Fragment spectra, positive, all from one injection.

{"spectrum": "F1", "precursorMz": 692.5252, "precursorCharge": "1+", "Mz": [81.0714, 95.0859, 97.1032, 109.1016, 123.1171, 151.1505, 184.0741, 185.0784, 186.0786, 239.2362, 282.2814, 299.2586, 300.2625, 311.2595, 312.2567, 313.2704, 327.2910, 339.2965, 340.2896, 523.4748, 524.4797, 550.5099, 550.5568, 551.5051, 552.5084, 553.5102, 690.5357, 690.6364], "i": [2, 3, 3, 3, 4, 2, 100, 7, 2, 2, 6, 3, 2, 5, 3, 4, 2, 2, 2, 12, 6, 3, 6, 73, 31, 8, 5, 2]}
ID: The ion is C37H75NO8P+. Class: Glycerophospholipids. It comes off at 8.8 min.
Peak formulas, by exact mass: 551.5051 = C35H67O4+ (C2H8NO4P lost); 550.5568 = C36H72NO2+ (CH3O6P lost); 523.4748 = C33H63O4+ (C4H12NO4P lost); 311.2595 = C19H35O3+; 282.2814 = C18H36NO+; 184.0741 = C5H15NO4P+

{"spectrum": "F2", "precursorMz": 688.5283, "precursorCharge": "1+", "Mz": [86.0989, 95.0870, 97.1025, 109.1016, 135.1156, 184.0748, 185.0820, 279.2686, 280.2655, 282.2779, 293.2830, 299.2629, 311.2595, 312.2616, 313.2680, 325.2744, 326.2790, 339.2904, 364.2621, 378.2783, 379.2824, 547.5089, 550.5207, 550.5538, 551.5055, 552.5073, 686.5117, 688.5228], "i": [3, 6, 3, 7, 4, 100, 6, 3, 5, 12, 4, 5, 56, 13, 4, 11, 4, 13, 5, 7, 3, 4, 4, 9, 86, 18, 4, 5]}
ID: Level 3: PC O-30:2 | C38H74NO7P | [M+H]+. It comes off at 8.8 min.
Peak formulas, by exact mass: 688.5228 = C38H75NO7P+ precursor; 551.5055 = C35H67O4+ (C3H8NO3P lost); 550.5207 = C35H68NO3+ (C3H7O4P lost); 339.2904 = C21H39O3+; 325.2744 = C20H37O3+; 311.2595 = C19H35O3+; 282.2779 = C18H36NO+; 280.2655 = C18H34NO+; 185.0820 = C9H13O4+; 109.1016 = C8H13+; 95.0870 = C7H11+

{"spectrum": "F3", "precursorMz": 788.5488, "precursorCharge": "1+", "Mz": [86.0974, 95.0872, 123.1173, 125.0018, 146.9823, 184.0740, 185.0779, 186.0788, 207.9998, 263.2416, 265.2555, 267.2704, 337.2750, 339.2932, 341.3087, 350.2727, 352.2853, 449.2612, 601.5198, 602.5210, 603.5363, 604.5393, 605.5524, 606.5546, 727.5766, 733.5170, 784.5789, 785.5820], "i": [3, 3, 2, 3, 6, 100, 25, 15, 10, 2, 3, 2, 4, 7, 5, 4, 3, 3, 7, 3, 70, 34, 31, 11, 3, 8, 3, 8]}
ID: Likely formula C42H78NO10P ([M+H]+, ion C42H79NO10P+). Class: Glycerophospholipids. It comes off at 8.8 min.
Peak formulas, by exact mass: 605.5524 = C39H73O4+ (C3H6NO6P lost); 603.5363 = C39H71O4+ (C3H8NO6P lost); 341.3087 = C21H41O3+; 207.9998 = C5H7NO6P+; 184.0740 = C5H15NO4P+

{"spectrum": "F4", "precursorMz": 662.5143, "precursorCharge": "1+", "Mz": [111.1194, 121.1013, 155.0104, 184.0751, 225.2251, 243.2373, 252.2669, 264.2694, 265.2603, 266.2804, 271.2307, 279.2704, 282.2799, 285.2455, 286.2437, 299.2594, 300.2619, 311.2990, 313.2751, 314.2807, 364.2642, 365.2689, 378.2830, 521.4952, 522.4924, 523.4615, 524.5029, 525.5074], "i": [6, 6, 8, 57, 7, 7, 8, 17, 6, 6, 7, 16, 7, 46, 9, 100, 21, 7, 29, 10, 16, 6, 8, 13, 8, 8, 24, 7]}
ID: The ion is C36H73NO7P+. Class: Glycerophospholipids. It comes off at 8.9 min.
Peak formulas, by exact mass: 522.4924 = C33H64NO3+ (C3H9O4P lost); 521.4952 = C34H65O3+ (C2H8NO4P lost); 313.2751 = C19H37O3+; 311.2990 = C20H39O2+; 299.2594 = C18H35O3+; 285.2455 = C17H33O3+; 282.2799 = C18H36NO+; 279.2704 = C19H35O+; 264.2694 = C18H34N+; 252.2669 = C17H34N+; 155.0104 = C3H8O5P+; 121.1013 = C9H13+

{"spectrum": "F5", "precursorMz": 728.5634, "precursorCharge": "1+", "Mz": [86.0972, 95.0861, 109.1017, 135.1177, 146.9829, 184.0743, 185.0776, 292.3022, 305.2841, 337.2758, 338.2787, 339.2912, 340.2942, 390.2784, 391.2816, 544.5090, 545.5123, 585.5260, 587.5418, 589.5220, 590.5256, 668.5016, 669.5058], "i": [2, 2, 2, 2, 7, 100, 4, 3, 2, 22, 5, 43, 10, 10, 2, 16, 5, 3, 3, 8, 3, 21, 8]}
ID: The ion is C41H79NO7P+. Class: Glycerophospholipids. It comes off at 8.5 min.
Peak formulas, by exact mass: 668.5016 = C38H71NO6P+ (C3H8O lost); 589.5220 = C38H69O4+ (C3H10NO3P lost); 339.2912 = C21H39O3+; 337.2758 = C21H37O3+; 146.9829 = C4H4O4P+

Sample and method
Organism or sample type: Homo sapiens
MS platform: maXis
Time: time point 8
Extract: methanol
Material: saliva
Dataset: SEED - Saliva Metabolomics
Accession: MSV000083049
